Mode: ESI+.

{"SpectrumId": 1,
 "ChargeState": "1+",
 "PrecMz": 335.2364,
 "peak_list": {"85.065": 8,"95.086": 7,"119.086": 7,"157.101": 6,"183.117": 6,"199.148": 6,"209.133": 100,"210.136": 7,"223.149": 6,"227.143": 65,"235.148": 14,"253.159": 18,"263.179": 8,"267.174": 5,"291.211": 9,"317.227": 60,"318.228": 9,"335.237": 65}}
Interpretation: Best ion formula, uncertain: C24H31O+. Retention time: 4.6 min.
Peak assignments: 85.065 C5H9O+; 95.086 C7H11+; 119.086 C9H11+; 157.101 C12H13+ loss of C12H18O; 183.117 C14H15+ loss of C10H16O; 199.148 C15H19+ loss of C9H12O; 209.133 C16H17+ loss of C8H14O; 223.149 C17H19+ loss of C7H12O; 227.143 C16H19O+ loss of C8H12; 235.148 C18H19+ loss of C6H12O; 253.159 C18H21O+ loss of C6H10; 263.179 C20H23+ loss of C4H8O; 267.174 C19H23O+ loss of C5H8; 291.211 C22H27+ loss of C2H4O; 317.227 C24H29+ loss of H2O; 335.237 C24H31O+ precursor

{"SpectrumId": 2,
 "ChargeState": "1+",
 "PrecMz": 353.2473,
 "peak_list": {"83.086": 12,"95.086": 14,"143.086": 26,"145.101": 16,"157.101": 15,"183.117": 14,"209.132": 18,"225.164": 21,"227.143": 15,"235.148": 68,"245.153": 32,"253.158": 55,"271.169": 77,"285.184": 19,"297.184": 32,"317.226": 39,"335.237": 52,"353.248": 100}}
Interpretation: The ion is C24H33O2+. Likely class: Steroids and steroid derivatives. Retention time: 4.6 min.
Peak assignments: 83.086 C6H11+; 95.086 C7H11+; 143.086 C11H11+; 145.101 C11H13+; 157.101 C12H13+ loss of C12H20O2; 183.117 C14H15+ loss of C10H18O2; 209.132 C16H17+ loss of C8H16O2; 225.164 C17H21+ loss of C7H12O2; 227.143 C16H19O+ loss of C8H14O; 235.148 C18H19+ loss of C6H14O2; 245.153 C16H21O2+ loss of C8H12; 253.158 C18H21O+ loss of C6H12O; 271.169 C18H23O2+ loss of C6H10; 285.184 C19H25O2+ loss of C5H8; 297.184 C20H25O2+ loss of C4H8; 317.226 C24H29+ loss of 2 H2O; 335.237 C24H31O+ loss of H2O; 353.248 C24H33O2+ precursor

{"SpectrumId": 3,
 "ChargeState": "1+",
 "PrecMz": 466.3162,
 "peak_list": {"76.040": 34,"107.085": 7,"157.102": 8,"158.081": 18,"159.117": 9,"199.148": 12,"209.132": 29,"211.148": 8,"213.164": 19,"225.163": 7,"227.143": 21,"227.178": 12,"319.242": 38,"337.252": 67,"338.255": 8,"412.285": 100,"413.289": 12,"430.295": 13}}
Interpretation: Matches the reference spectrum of glycocholic acid. Formula C26H43NO6, ion [M+H]+, structure CC(CCC(=O)NCC(=O)O)C1CCC2C3C(O)CC4CC(O)CCC4(C)C3CC(O)C12C. Stereochemistry is not determined. Belongs to Steroids and steroid derivatives. Retention time: 4.5 min.
Peak assignments: 76.040 C2H6NO2+; 107.085 C8H11+; 157.102 C12H13+; 158.081 C7H12NO3+ (*C(C)CCC(=O)NCC(=O)O); 159.117 C12H15+; 199.148 C15H19+; 209.132 C16H17+; 211.148 C16H19+; 213.164 C16H21+; 225.163 C17H21+; 227.143 C16H19O+; 227.178 C17H23+; 319.242 C24H31+ loss of C2H13NO6; 337.252 C24H33O+ loss of C2H11NO5; 412.285 C26H38NO3+ loss of 3 H2O; 430.295 C26H40NO4+ loss of 2 H2O

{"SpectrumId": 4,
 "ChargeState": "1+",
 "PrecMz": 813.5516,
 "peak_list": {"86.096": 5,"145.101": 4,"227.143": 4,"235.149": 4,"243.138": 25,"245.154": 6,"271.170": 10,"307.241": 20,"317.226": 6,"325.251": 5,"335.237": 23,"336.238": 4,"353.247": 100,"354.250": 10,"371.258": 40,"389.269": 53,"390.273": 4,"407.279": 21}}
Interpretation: The ion is C48H77O10+. Likely class: Steroids and steroid derivatives. Retention time: 4.6 min.
Peak assignments: 145.101 C11H13+; 227.143 C16H19O+; 235.149 C18H19+; 243.138 C16H19O2+; 245.154 C16H21O2+; 271.170 C18H23O2+; 307.241 C23H31+; 317.226 C24H29+; 325.251 C23H33O+; 335.237 C24H31O+; 353.247 C24H33O2+; 371.258 C24H35O3+; 389.269 C24H37O4+; 407.279 C24H39O5+

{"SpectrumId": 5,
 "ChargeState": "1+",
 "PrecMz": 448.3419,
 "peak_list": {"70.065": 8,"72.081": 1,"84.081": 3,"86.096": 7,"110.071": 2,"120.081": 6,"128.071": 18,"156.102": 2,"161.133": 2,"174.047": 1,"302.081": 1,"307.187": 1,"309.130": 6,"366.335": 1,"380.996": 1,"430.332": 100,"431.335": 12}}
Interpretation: The ion is C27H46NO4+. Likely class: Steroids and steroid derivatives. Retention time: 4.0 min.
Peak assignments: 70.065 C4H8N+; 86.096 C5H12N+; 120.081 C8H10N+; 128.071 C6H10NO2+; 430.332 C27H44NO3+ loss of H2O

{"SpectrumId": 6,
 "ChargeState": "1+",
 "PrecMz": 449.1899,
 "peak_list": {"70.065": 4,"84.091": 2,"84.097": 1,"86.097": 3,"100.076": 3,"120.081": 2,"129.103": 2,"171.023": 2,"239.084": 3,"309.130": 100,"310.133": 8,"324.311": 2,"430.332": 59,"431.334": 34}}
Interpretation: Unassigned. Retention time: 4.1 min.

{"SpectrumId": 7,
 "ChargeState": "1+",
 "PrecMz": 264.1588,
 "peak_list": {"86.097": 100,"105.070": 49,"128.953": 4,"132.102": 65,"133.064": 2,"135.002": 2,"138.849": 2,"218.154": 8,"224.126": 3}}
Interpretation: Ion C15H22NO3+, likely [M+H]+ of C15H21NO3; structure open. Likely class: Carboxylic acids and derivatives. Retention time: 4.4 min.
Peak assignments: 86.097 C5H12N+ loss of C10H10O3; 105.070 C8H9+ loss of C7H13NO3; 132.102 C6H14NO2+ loss of C9H8O; 218.154 C14H20NO+ loss of CH2O2

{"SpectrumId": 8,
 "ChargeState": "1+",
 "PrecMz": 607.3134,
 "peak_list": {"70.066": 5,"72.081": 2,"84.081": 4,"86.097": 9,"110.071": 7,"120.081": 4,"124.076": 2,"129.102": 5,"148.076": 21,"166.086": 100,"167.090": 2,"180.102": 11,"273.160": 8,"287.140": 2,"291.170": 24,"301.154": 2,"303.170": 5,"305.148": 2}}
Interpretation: The ion is C33H43N4O7+. Likely class: Tetrapyrroles and derivatives. Retention time: 4.5 min.
Peak assignments: 70.066 C4H8N+; 86.097 C5H12N+; 110.071 C5H8N3+; 129.102 C6H13N2O+; 148.076 C9H10NO+; 166.086 C9H12NO2+; 180.102 C10H14NO2+; 273.160 C16H21N2O2+; 291.170 C16H23N2O3+; 303.170 C17H23N2O3+

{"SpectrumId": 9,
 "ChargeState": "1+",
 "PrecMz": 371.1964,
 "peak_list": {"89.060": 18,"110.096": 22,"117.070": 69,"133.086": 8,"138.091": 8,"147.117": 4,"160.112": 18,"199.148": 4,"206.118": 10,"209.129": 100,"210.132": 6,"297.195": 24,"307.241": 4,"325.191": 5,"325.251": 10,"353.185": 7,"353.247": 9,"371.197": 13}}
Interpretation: The ion is C21H27N2O4+. Likely class: Carboxylic acids and derivatives. Retention time: 4.3 min.
Chance of each structure: 0.30 CC(NC(CCc1ccccc1)C(=O)O)C(=O)N1C(C(=O)O)CC2CCCC21 as [M+H-H2O]+; 0.18 CC1C(=O)N2C(CC3CCCC32)C(=O)N1C(CCc1ccccc1)C(=O)O as [M+H]+; 0.04 zabiciprilat, CC(NC(CCc1ccccc1)C(=O)O)C(=O)N1C2CCC(CC2)C1C(=O)O as [M+H-H2O]+; 0.48 other
Peak assignments: 110.096 C7H12N+; 117.070 C9H9+; 138.091 C8H12NO+; 147.117 C11H15+; 160.112 C11H14N+; 206.118 C12H16NO2+ loss of C9H11NO2; 209.129 C11H17N2O2+ loss of C10H10O2; 297.195 C19H25N2O+ loss of C2H2O3; 325.191 C20H25N2O2+ loss of CH2O2; 353.185 C21H25N2O3+ loss of H2O; 371.197 C21H27N2O4+ precursor

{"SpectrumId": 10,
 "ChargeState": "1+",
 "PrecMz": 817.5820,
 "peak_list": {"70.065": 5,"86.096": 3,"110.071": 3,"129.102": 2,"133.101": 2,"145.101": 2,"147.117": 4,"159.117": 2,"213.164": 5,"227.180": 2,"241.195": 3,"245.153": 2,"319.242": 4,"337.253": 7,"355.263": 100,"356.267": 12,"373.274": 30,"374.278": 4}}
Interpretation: The ion is C48H81O10+. Likely class: Steroids and steroid derivatives. Retention time: 4.3 min.
Chance of each structure for C24H40O5 [2M+H]+: 0.30 cholic acid, CC(CCC(=O)O)C1CCC2C3C(O)CC4CC(O)CCC4(C)C3CC(O)C12C; 0.70 other
Peak assignments: 213.164 C16H21+; 319.242 C24H31+; 337.253 C24H33O+; 355.263 C24H35O2+; 373.274 C24H37O3+

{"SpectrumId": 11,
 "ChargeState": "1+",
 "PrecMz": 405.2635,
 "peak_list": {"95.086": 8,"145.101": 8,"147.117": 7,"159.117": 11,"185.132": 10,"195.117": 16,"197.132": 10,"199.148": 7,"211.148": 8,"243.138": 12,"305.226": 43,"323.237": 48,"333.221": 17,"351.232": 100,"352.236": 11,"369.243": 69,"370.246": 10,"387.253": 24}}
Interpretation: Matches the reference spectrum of 3a-7,12-diketo-cholanic-acid. Formula C24H36O5, ion [M+H]+, structure CC(CCC(=O)O)C1CCC2C3C(=O)CC4CC(O)CCC4(C)C3CC(=O)C12C. A positional isomer or stereoisomer could give the same spectrum. Belongs to Lipids and lipid-like molecules > Steroids and steroid derivatives. Retention time: 4.4 min.
Peak assignments: 145.101 C11H13+; 147.117 C11H15+; 159.117 C12H15+; 185.132 C14H17+; 195.117 C15H15+; 197.132 C15H17+; 199.148 C15H19+; 211.148 C16H19+ loss of C8H18O5; 243.138 C16H19O2+ loss of C8H18O3; 305.226 C23H29+ loss of CH8O5; 323.237 C23H31O+ loss of CH6O4; 333.221 C24H29O+ loss of H8O4; 351.232 C24H31O2+ loss of 3 H2O; 369.243 C24H33O3+ loss of 2 H2O; 387.253 C24H35O4+ loss of H2O

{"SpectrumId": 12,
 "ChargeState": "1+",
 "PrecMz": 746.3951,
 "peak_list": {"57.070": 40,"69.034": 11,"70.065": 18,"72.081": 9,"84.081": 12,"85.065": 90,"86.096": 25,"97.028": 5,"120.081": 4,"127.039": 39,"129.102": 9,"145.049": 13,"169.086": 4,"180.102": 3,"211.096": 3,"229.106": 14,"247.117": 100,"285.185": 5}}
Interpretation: The ion is C36H60NO15+. Likely class: Prenol lipids. Retention time: 3.9 min.
Peak assignments: 57.070 C4H9+; 69.034 C4H5O+; 85.065 C5H9O+; 97.028 C5H5O2+; 127.039 C6H7O3+; 145.049 C6H9O4+; 247.117 C11H19O6+; 285.185 C19H25O2+

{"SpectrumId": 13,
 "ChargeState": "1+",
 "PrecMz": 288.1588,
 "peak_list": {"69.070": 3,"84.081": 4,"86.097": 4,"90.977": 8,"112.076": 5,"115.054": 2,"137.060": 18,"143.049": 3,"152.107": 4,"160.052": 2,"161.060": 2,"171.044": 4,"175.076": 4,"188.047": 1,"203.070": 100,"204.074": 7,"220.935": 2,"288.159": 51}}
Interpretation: The ion is C17H22NO3+. Likely class: Phenols. Retention time: 4.6 min.
Peak assignments: 112.076 C6H10NO+ loss of C11H12O2; 137.060 C8H9O2+ loss of C9H13NO; 203.070 C12H11O3+ loss of C5H11N; 288.159 C17H22NO3+ precursor

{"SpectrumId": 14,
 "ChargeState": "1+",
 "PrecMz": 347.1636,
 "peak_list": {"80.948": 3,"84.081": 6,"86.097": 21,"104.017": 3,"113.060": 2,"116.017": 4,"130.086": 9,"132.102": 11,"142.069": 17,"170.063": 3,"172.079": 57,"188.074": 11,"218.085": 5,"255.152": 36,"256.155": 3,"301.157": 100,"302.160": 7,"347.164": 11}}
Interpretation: Ion C15H27N2O5S+, likely [M+H]+ of C15H26N2O5S; structure open. Likely class: Carboxylic acids and derivatives. Retention time: 4.1 min.
Peak assignments: 84.081 C5H10N+; 86.097 C5H12N+; 130.086 C6H12NO2+; 132.102 C6H14NO2+; 142.069 C7H12NS+; 172.079 C8H14NOS+ loss of C7H13NO4; 188.074 C8H14NO2S+ loss of C7H13NO3; 218.085 C9H16NO3S+ loss of C6H11NO2; 255.152 C13H23N2OS+ loss of C2H4O4; 301.157 C14H25N2O3S+ loss of CH2O2; 347.164 C15H27N2O5S+ precursor

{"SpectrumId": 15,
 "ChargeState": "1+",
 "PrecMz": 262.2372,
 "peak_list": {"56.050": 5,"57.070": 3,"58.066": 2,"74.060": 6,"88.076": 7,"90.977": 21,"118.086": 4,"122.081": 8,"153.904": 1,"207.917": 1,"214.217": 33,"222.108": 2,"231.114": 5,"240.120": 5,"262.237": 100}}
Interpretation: The ion is C14H32NO3+. Likely class: Organonitrogen compounds. Retention time: 4.4 min.
Chance of each structure for C14H32NO3 [M]+: 0.15 CCCCCCCCCC[N+](O)(CCO)CCO (in silico); 0.85 other
Peak assignments: 56.050 C3H6N+; 57.070 C4H9+; 58.066 C3H8N+; 74.060 C3H8NO+ loss of C11H24O2; 88.076 C4H10NO+ loss of C10H22O2; 118.086 C5H12NO2+ loss of C9H20O; 122.081 C4H12NO3+ loss of C10H20; 214.217 C13H28NO+ loss of CH4O2; 262.237 C14H32NO3+ precursor

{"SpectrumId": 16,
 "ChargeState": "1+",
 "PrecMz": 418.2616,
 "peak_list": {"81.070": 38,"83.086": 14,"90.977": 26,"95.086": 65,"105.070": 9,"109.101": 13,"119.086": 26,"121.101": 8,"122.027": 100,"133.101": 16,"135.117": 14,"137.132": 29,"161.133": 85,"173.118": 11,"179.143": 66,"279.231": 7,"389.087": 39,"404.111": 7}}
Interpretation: Ion C21H40NO5S+, likely [M+H]+ of C21H39NO5S; structure open. Retention time: 4.5 min.
Peak assignments: 81.070 C6H9+; 83.086 C6H11+; 95.086 C7H11+; 105.070 C8H9+; 109.101 C8H13+; 119.086 C9H11+; 121.101 C9H13+; 122.027 C3H8NO2S+; 133.101 C10H13+; 135.117 C10H15+; 137.132 C10H17+; 161.133 C12H17+; 179.143 C12H19O+; 279.231 C18H31O2+ loss of C3H9NO3S

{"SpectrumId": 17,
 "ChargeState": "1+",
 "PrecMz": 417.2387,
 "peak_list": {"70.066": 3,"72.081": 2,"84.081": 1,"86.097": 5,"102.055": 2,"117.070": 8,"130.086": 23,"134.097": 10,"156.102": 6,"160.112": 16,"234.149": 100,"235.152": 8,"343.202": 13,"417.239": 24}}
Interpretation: Level 2: ramipril | C23H32N2O5 | [M+H]+ | CCOC(=O)C(CCc1ccccc1)NC(C)C(=O)N1C(C(=O)O)CC2CCCC21 Isomers are not excluded. Compound class: Organic acids and derivatives / Carboxylic acids and derivatives. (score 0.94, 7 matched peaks). Retention time: 4.1 min.
Peak assignments: 102.055 C4H8NO2+; 117.070 C9H9+; 130.086 C6H12NO2+; 134.097 C9H12N+; 156.102 C8H14NO2+ (*N1C(C(=O)O)CC2CCCC21); 160.112 C11H14N+; 234.149 C14H20NO2+ (*C(C)NC(CCc1ccccc1)C(=O)OCC); 343.202 C20H27N2O3+ (*C(CCc1ccccc1)NC(C)C(=O)N1C(C(=O)O)CC2CCCC21); 417.239 C23H33N2O5+ precursor

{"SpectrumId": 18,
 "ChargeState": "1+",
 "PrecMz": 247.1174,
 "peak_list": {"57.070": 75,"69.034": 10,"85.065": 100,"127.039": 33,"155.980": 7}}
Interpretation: The ion is C11H19O6+. Retention time: 3.9 min.
Peak assignments: 57.070 C4H9+ loss of C7H10O6; 69.034 C4H5O+ loss of C7H14O5; 85.065 C5H9O+ loss of C6H10O5; 127.039 C6H7O3+ loss of C5H12O3

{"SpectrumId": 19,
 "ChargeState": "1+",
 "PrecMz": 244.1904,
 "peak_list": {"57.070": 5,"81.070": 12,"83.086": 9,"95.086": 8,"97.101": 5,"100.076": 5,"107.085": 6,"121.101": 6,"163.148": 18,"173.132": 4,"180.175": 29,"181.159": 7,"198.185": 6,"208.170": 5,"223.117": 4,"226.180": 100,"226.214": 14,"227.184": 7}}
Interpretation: Ion C13H26NO3+, likely [M+H]+ of C13H25NO3; structure open. Likely class: Fatty Acyls. Retention time: 4.3 min.
Chance of each structure for C13H25NO3 [M+H]+: 0.21 13-amino-13-oxotridecanoic acid, NC(=O)CCCCCCCCCCCC(=O)O (in silico); 0.79 other
Peak assignments: 57.070 C4H9+ loss of C9H17NO3; 81.070 C6H9+ loss of C7H17NO3; 83.086 C6H11+ loss of C7H15NO3; 95.086 C7H11+ loss of C6H15NO3; 97.101 C7H13+ loss of C6H13NO3; 100.076 C5H10NO+ loss of C8H16O2; 107.085 C8H11+ loss of C5H15NO3; 121.101 C9H13+ loss of C4H13NO3; 163.148 C12H19+ loss of CH7NO3; 173.132 C13H17+ loss of H9NO3; 180.175 C12H22N+ loss of CH2O2 + H2O; 181.159 C12H21O+ loss of CH5NO2; 198.185 C12H24NO+ loss of CH2O2; 208.170 C13H22NO+ loss of 2 H2O; 226.180 C13H24NO2+ loss of H2O

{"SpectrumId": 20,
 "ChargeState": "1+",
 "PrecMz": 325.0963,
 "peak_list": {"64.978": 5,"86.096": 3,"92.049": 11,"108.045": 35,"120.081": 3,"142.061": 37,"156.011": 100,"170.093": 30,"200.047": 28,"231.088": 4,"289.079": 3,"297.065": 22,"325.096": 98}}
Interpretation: Ion C13H17N4O4S+, likely [M+H]+ of C13H16N4O4S; structure open. Likely class: Benzene and substituted derivatives. Retention time: 4.0 min.
Chance of each structure for C13H16N4O4S [M+H]+: 0.09 CCOc1nc(NS(=O)(=O)c2ccc(N)cc2)cc(OC)n1 (in silico); 0.05 CCOc1cc(NS(=O)(=O)c2ccc(N)cc2)nc(OC)n1 (in silico); 0.03 CCOc1cc(OC)nc(NS(=O)(=O)c2ccc(N)cc2)n1 (in silico); 0.83 other
Peak assignments: 92.049 C6H6N+; 108.045 C6H6NO+; 142.061 C5H8N3O2+ loss of C8H9NO2S; 156.011 C6H6NO2S+ loss of C7H11N3O2; 170.093 C7H12N3O2+ loss of C6H5NO2S; 297.065 C11H13N4O4S+ loss of C2H4; 325.096 C13H17N4O4S+ precursor

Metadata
Organism: Homo sapiens
Acquired on: Q Exactive
Preparation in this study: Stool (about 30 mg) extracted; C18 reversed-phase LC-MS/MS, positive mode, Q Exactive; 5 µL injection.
This injection: material: feces; clinical group: inflammatory bowel disease; method: C18 reversed-phase, positive mode, Q Exactive
Title: SEED - Hyperbaric
Repository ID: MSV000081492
